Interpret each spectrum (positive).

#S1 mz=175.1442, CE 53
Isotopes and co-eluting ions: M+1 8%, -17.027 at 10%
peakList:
  84.0809: 100  # C5H10N+
  130.0864: 56  # C6H12NO2+
  175.1442: 45  # precursor
  130.1228: 11  # C7H16NO+
  67.0544: 7
  85.0842: 6
  56.0497: 5  # C3H6N+
  131.0900: 3
Interpretation: N6,N6-Dimethyllysine, C8H18N2O2, [M+H]+, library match (level 2). SMILES C(CCC(N)C(=O)O)CN(C)C. It comes off at 20.3 min.

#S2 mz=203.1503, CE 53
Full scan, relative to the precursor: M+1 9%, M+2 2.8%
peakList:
  203.1503: 100  # precursor
  70.0652: 85  # C4H8N+
  116.0707: 38  # C5H10NO2+
  71.0605: 29  # C3H7N2+
  88.0870: 28  # C3H10N3+
  158.1288: 17  # C7H16N3O+
  172.1080: 10  # C7H14N3O2+
  133.0973: 8  # C5H13N2O2+
  115.0867: 7  # C5H11N2O+
  158.0927: 4
  72.0808: 4  # C4H10N+
  71.0685: 4
Interpretation: Putatively Symmetric dimethylarginine (C8H18N4O2, [M+H]+): CN=C(NC)NCCCC(N)C(=O)O Could also be N,N-dimethylarginine (CN(C)C(=N)NCCCC(N)C(=O)O). It comes off at 20.6 min.

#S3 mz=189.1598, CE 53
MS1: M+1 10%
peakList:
  84.0809: 100  # C5H10N+
  130.0864: 63  # C6H12NO2+
  189.1599: 55  # precursor
  60.0810: 37  # C3H10N+ protonated trimethylamine
  67.0544: 8
  85.0842: 6
  131.0899: 6
Interpretation: [M+H]+, C9H20N2O2, C[N+](C)(C)CCCCC(N)C(=O)[O-], Nepsilon,nepsilon,nepsilon-trimethyllysine [level 2] Stereochemistry is not determined. It comes off at 20.8 min.

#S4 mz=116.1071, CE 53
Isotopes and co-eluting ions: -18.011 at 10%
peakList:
  72.0808: 100  # C4H10N+
  98.0966: 57  # C6H12N+
  70.0652: 57  # C4H8N+
  116.1071: 27  # precursor
  55.0545: 12  # C4H7+
  56.9650: 9
  100.1121: 7
  81.0700: 7  # C6H9+
  73.0841: 6
  99.0999: 5
  72.0445: 4  # C3H6NO+
  100.0393: 4
  57.0574: 3
Interpretation: The ion is C6H14NO+. Estimated probability 1.00. It comes off at 20.9 min.

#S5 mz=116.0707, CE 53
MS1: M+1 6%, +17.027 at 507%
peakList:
  70.0652: 100  # C4H8N+
  116.0707: 21  # precursor
  72.0808: 11  # C4H10N+
  98.0966: 6
  71.0685: 5
Interpretation: The ion is C5H10NO2+. Likely class: Carboxylic acids and derivatives. May be an in-source fragment. Estimated probability 1.00. It comes off at 21.0 min.

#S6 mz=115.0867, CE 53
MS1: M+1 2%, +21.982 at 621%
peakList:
  70.0652: 100  # C4H8N+
  72.0808: 5  # C4H10N+
  115.0867: 4  # precursor
Interpretation: The ion is C5H11N2O+. Likely class: Carboxylic acids and derivatives. Estimated probability 1.00. It comes off at 21.1 min.
Ranked candidates: 3-aminopiperidin-2-one, NC1CCCNC1=O as [M+H]+: 18%; Ornithine, NCCCC(N)C(=O)O as [M+H-H2O]+: 18%; prolinamide, NC(=O)C1CCCN1 as [M+H]+: 7%; none of these: 57%

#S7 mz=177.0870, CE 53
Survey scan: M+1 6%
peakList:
  70.0652: 100  # C4H8N+
  116.0707: 56  # C5H10NO2+
  91.0544: 17
  115.0868: 12  # C5H11N2O+
  133.0975: 5  # C5H13N2O2+
  71.0686: 5
  60.0447: 5  # C2H6NO+
  177.0861: 4  # precursor
  59.0494: 4
  114.0552: 3
  117.0743: 3
Interpretation: Likely formula C6H12N2O4 ([M+H]+, ion C6H13N2O4+). Estimated probability 0.88. It comes off at 21.2 min.
Ranked candidates for C6H12N2O4 [M+H]+: 2-amino-5-(carboxyamino)pentanoic acid, NC(CCCNC(=O)O)C(=O)O: 22%; 5-amino-2-(carboxyamino)pentanoic acid, NCCCC(NC(=O)O)C(=O)O: 13%; none of these: 65%

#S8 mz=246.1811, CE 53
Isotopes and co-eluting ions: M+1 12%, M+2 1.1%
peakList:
  246.1810: 100  # precursor
  100.0759: 58  # C5H10NO+
  58.0654: 35  # C3H8N+
  117.1023: 18  # C5H13N2O+
  84.0809: 8  # C5H10N+
  118.0864: 7  # C5H12NO2+
  60.0810: 4  # C3H10N+
  59.0732: 4
  101.0791: 3
  82.0653: 2
  169.0969: 2
Interpretation: The ion is C11H24N3O3+. Estimated probability 1.00. It comes off at 21.2 min.
Ranked candidates for C11H24N3O3 [M]+: C[N+](C)(C)CC(=O)NCCCCC(N)C(=O)O: 22%; C[N+](C)(C)CC(=O)NC(CCCCN)C(=O)O (in silico): 12%; none of these: 66%

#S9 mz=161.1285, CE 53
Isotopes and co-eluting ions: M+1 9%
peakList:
  84.0809: 100  # C5H10N+
  130.0864: 41  # C6H12NO2+
  72.0809: 35
  161.1285: 17  # precursor
  144.1020: 10  # C7H14NO2+
  98.0967: 6  # C6H12N+
  85.0842: 5
  62.9819: 5
  131.0896: 3
  67.0544: 3  # C5H7+
  56.0497: 3  # C3H6N+
Interpretation: Putatively N-Methyllysine (C7H16N2O2, [M+H]+): N(C)CCCCC(N)C(=O)O No standard was run, so an isomer is possible. It comes off at 21.3 min.

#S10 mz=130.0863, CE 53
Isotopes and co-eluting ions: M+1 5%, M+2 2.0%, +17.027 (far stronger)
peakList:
  84.0809: 100  # C5H10N+
  130.0863: 38  # precursor
  62.9292: 18
  107.9506: 11
  89.9401: 7
  121.9662: 7
  85.0842: 6
  84.0445: 5  # C4H6NO+
Interpretation: Likely formula C6H11NO2 ([M+H]+, ion C6H12NO2+). Estimated probability 0.94. It comes off at 21.7 min.
Ranked candidates for C6H11NO2 [M+H]+: Pipecolic acid, O=C(O)C1CCCCN1: 23%; N-Methyl-L-proline, CN1CCCC1C(=O)O: 4%; none of these: 73%

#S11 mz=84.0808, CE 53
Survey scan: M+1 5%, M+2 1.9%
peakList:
  84.0809: 100  # precursor
  56.0497: 13  # C3H6N+
  67.0544: 2  # C5H7+
  69.0574: 1
  68.0496: 1  # C4H6N+
  55.0544: 1  # C4H7+
  57.0530: 1
  82.0654: 1
Interpretation: The ion is C5H10N+. Estimated probability 1.00. It comes off at 21.7 min.

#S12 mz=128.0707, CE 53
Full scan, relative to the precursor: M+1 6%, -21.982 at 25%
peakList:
  82.0652: 100  # C5H8N+
  128.0707: 65  # precursor
  84.0809: 27  # C5H10N+
  55.0545: 6  # C4H7+
  123.0918: 6
  83.0685: 5
  100.0758: 4  # C5H10NO+
Interpretation: The ion is C6H10NO2+. Estimated probability 1.00. It comes off at 21.8 min.

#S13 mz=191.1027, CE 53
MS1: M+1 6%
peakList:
  84.0809: 100  # C5H10N+
  130.0864: 48  # C6H12NO2+
  147.1128: 15  # C6H15N2O2+
  191.1029: 6  # precursor
  85.0842: 5
  56.0497: 5  # C3H6N+
  67.0543: 4
  129.1023: 3
  131.0900: 3
  128.0707: 3
Interpretation: The ion is C7H15N2O4+. Estimated probability 1.00. It comes off at 21.8 min.
Ranked candidates for C7H14N2O4 [M+H]+: 6-amino-2-(carboxyamino)hexanoic acid, NCCCCC(NC(=O)O)C(=O)O: 24%; Lysine Nz-Carboxylic Acid, NC(CCCCNC(=O)O)C(=O)O: 13%; none of these: 63%

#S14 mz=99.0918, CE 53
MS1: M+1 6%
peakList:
  82.0652: 100  # C5H8N+
  99.0919: 96  # precursor
  56.9650: 64
  55.0545: 30  # C4H7+
  56.0497: 18  # C3H6N+
  83.0686: 6
  83.0855: 5
  81.0448: 4
  72.0809: 4  # C4H10N+
  72.0445: 4
Interpretation: The ion is C5H11N2+. Estimated probability 0.96. It comes off at 21.8 min.
Ranked candidates for C5H10N2 [M+H]+: 5-aminopentanenitrile, N#CCCCCN: 19%; none of these: 81%

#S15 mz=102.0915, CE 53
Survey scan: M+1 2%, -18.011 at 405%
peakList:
  85.0649: 100  # C5H9O+
  84.0809: 62  # C5H10N+
  102.0915: 51  # precursor
  67.0543: 30  # C5H7+
  57.0701: 15  # C4H9+
  56.0497: 8  # C3H6N+
  58.0653: 7  # C3H8N+
  86.0680: 7
  57.0337: 3
Interpretation: The ion is C5H12NO+. Estimated probability 1.00. It comes off at 21.8 min.

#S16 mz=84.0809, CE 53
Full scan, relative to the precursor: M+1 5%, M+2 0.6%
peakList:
  84.0809: 100  # precursor
  56.0497: 13  # C3H6N+
  67.0544: 2  # C5H7+
  55.0544: 1  # C4H7+
  69.0574: 1
  68.0496: 1  # C4H6N+
  82.0652: 1
  58.0654: 1  # C3H8N+
  57.0530: 1
Interpretation: The ion is C5H10N+. Estimated probability 1.00. It comes off at 22.1 min.

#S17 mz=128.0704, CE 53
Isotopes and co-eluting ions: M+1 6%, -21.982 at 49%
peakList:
  82.0652: 100  # C5H8N+
  128.0707: 68  # precursor
  55.0545: 15  # C4H7+
  84.0808: 13  # C5H10N+
  100.0759: 9  # C5H10NO+
  111.0556: 7
  83.0685: 6
  123.0918: 5
  83.0606: 3
Interpretation: The ion is C6H10NO2+. Estimated probability 1.00. It comes off at 22.1 min.

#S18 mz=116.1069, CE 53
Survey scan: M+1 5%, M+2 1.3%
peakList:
  72.0809: 100  # C4H10N+
  98.0966: 59  # C6H12N+
  70.0652: 50  # C4H8N+
  116.1071: 28  # precursor
  56.9650: 13
  55.0545: 13  # C4H7+
  100.0758: 8  # C5H10NO+
  81.0701: 5  # C6H9+
  73.0840: 5
  72.0444: 5  # C3H6NO+
  100.1126: 5
  99.0998: 4
  57.0574: 4
  58.0652: 3
Interpretation: The ion is C6H14NO+. Estimated probability 1.00. It comes off at 22.2 min.

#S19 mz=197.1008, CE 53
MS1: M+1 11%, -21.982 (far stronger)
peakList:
  179.0903: 100  # C6H12N4NaO+
  138.0527: 53  # C5H9NNaO2+
  137.0685: 35  # C5H10N2NaO+
  197.1010: 34  # precursor
  180.0744: 30  # C6H11N3NaO2+
  174.9849: 26
  162.0638: 11
  174.0009: 9
  180.0916: 7
  82.0375: 5
  172.9521: 4
  92.0608: 4
  73.0286: 3
  100.1332: 3
Interpretation: [M+Na]+, C6H14N4O2, N=C(N)NCCCC(N)C(=O)O, Arginine [level 2]. It comes off at 23.0 min.

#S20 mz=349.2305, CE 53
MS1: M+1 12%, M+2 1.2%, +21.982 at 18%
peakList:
  175.1189: 100  # C6H15N4O2+
  70.0652: 41  # C4H8N+
  60.0558: 10
  116.0707: 7  # C5H10NO2+
  176.1228: 6
  158.0924: 3
Interpretation: The ion is C12H29N8O4+. Likely class: Carboxylic acids and derivatives. Estimated probability 0.99. It comes off at 23.0 min.

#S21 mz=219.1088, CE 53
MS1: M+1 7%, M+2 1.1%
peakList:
  175.1190: 100  # C6H15N4O2+
  70.0652: 98  # C4H8N+
  219.1087: 55  # precursor
  60.0558: 32
  116.0707: 30  # C5H10NO2+
  158.0925: 13  # C6H12N3O2+
  130.0976: 11  # C5H12N3O+
  176.1230: 7
  71.0492: 5  # C4H7O+
  112.0872: 4  # C5H10N3+
  71.0685: 4
  72.0809: 4
Interpretation: Likely formula C7H14N4O4 ([M+H]+, ion C7H15N4O4+). Likely class: Carboxylic acids and derivatives. Estimated probability 0.98. It comes off at 23.1 min.
Ranked candidates for C7H14N4O4 [M+H]+: 2-(carboxyamino)-5-(diaminomethylideneamino)pentanoic acid, NC(N)=NCCCC(NC(=O)O)C(=O)O (in silico): 9%; N=C(NCCCC(N)C(=O)O)NC(=O)O (in silico): 7%; N=C(N)N(CCCC(N)C(=O)O)C(=O)O (in silico): 3%; none of these: 81%

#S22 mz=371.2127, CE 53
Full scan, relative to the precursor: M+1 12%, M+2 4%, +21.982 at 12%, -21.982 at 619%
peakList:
  197.1010: 100  # C6H14N4NaO2+
  179.0904: 37  # C6H12N4NaO+
  138.0527: 9
  137.0692: 8  # C5H10N2NaO+
  180.0741: 8  # C6H11N3NaO2+
  210.1491: 7
  64.9273: 6
  294.9791: 5
  62.9292: 5
  198.1035: 4
  266.9825: 4
  70.0652: 4
  92.0603: 3
  355.2202: 3
Interpretation: The ion is C12H28N8NaO4+. Estimated probability 0.98. It comes off at 23.1 min.

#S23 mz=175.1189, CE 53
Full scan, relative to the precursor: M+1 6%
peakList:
  70.0652: 100  # C4H8N+
  175.1189: 56  # precursor
  60.0558: 37
  116.0707: 33  # C5H10NO2+
  130.0976: 13  # C5H12N3O+
  158.0924: 11  # C6H12N3O2+
  71.0685: 6
  112.0871: 4  # C5H10N3+
  72.0808: 4  # C4H10N+
Interpretation: Neutral formula C6H14N4O2 ([M+H]+); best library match Arginine, SMILES N=C(N)NCCCC(N)C(=O)O. A positional isomer or stereoisomer could give the same spectrum. It comes off at 23.2 min.

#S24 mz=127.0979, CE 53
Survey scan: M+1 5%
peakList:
  85.0761: 100  # C4H9N2+
  127.0979: 81  # precursor
  110.0714: 44  # C5H8N3+
  68.0496: 24  # C4H6N+
  86.0795: 5
  84.9272: 4
  60.0558: 4
Interpretation: Likely formula C5H10N4 ([M+H]+, ion C5H11N4+). Estimated probability 0.87. It comes off at 23.3 min.
Ranked candidates for C5H10N4 [M+H]+: 2-(3-cyanopropyl)guanidine, N#CCCCN=C(N)N: 49%; 5,6-dihydro-1H-pyridazine-2-carboximidamide, N=C(N)N1C=CCCN1: 4%; none of these: 47%

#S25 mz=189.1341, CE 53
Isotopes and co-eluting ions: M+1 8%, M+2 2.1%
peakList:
  189.1347: 100  # precursor
  84.0809: 67  # C5H10N+
  144.1133: 60  # C6H14N3O+
  130.0864: 21  # C6H12NO2+
  172.1081: 16  # C7H14N3O2+
  62.9292: 13
  60.0558: 11
  64.9275: 10
  165.0084: 8
  67.0543: 8  # C5H7+
  146.9977: 6
  126.1028: 6  # C6H12N3+
  127.0979: 5
  167.0065: 5
Interpretation: Formula C7H16N4O2, ion [M+H]+. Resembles Homoarginine (C(CCC(N)C(=O)O)CNC(=N)N) but not peak for peak; possibly an isomer. It comes off at 23.5 min.

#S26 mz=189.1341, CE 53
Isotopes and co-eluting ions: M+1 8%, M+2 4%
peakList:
  189.1346: 100  # precursor
  84.0809: 66  # C5H10N+
  144.1131: 55  # C6H14N3O+
  62.9292: 22
  130.0863: 19  # C6H12NO2+
  172.1080: 15  # C7H14N3O2+
  64.9275: 14
  165.0083: 14
  60.0558: 13
  146.9974: 12
  167.0062: 8
  67.0545: 8  # C5H7+
  126.1028: 7  # C6H12N3+
  121.9663: 7
Interpretation: The ion is C7H17N4O2+. Estimated probability 1.00. It comes off at 23.9 min.

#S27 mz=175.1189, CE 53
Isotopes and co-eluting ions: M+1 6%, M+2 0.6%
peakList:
  70.0652: 100  # C4H8N+
  175.1190: 59  # precursor
  60.0558: 39
  116.0707: 34  # C5H10NO2+
  130.0976: 13  # C5H12N3O+
  158.0924: 12  # C6H12N3O2+
  72.0808: 4  # C4H10N+
  112.0871: 4  # C5H10N3+
  71.0686: 4
Interpretation: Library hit: Arginine; C6H14N4O2; [M+H]+; N=C(N)NCCCC(N)C(=O)O. No standard was run, so an isomer is possible. It comes off at 24.2 min.

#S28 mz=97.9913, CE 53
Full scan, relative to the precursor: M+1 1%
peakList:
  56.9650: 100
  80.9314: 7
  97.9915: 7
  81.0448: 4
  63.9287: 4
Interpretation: No confident match or formula. It comes off at 24.6 min.

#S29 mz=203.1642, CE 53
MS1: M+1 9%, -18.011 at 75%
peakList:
  149.1327: 100  # C11H17+
  83.0856: 97  # C6H11+
  69.0700: 94  # C5H9+
  81.0701: 56  # C6H9+
  121.9580: 51
  167.1431: 49  # C11H19O+
  55.0544: 43  # C4H7+
  107.0857: 42  # C8H11+
  111.0806: 36  # C7H11O+
  93.0699: 35  # C7H9+
  121.1014: 35  # C9H13+
  97.0649: 33  # C6H9O+
  97.1012: 27  # C7H13+
  80.9312: 27
Interpretation: Level 3: related to the [M+H]+ ion of 12-Hydroxy lauric acid, O=C(O)CCCCCCCCCCCO, with -CH2 (-14.0157 Da). That gives C11H22O3 ([M+H]+). The scaffold is a hypothesis. It comes off at 24.9 min.

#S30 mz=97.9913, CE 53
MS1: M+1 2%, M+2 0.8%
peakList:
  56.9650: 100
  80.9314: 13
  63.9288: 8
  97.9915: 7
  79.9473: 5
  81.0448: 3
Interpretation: Not annotated. It comes off at 25.4 min.

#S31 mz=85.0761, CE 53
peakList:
  85.0762: 100  # precursor
  58.0654: 57  # C3H8N+
  56.0496: 29  # C3H6N+
  68.0495: 22  # C4H6N+
  69.0699: 13
  69.0335: 10
  71.0727: 8
  75.0472: 7
Interpretation: The ion is C4H9N2+. Estimated probability 1.00. It comes off at 25.7 min.

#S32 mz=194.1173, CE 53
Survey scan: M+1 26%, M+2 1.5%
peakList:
  194.1175: 100  # precursor
  107.0493: 53  # C7H7O+
  135.0442: 46  # C8H7O2+
  72.0808: 34  # C4H10N+
  163.0754: 25  # C10H11O2+
  58.0654: 19  # C3H8N+
  89.0598: 12
  123.0115: 11
  176.9615: 11
  177.0907: 10  # C11H13O2+
  149.0233: 10
  138.0663: 10
  95.0489: 8  # C6H7O+
  176.0703: 8
Interpretation: The ion is C11H16NO2+. Estimated probability 0.98. It comes off at 26.0 min.

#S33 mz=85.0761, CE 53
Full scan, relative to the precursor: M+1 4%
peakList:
  85.0761: 100  # precursor
  58.0654: 47  # C3H8N+
  56.0496: 31  # C3H6N+
  68.0495: 17  # C4H6N+
  62.0721: 8
Interpretation: The ion is C4H9N2+. Estimated probability 1.00. It comes off at 26.5 min.
Ranked candidates for C4H8N2 [M+H]+: Dimethylaminoacetonitrile, CN(C)CC#N: 11%; none of these: 89%

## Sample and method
Acquired on: Thermo Q Exactive Orbitrap
Run type: pooled QC
Method: MS/MS positive mode
Run details: material: Cultured cells; chromatography: HILIC; SeQuant ZIC-pHILIC (150 x 4.2 mm, 5 um)
Project: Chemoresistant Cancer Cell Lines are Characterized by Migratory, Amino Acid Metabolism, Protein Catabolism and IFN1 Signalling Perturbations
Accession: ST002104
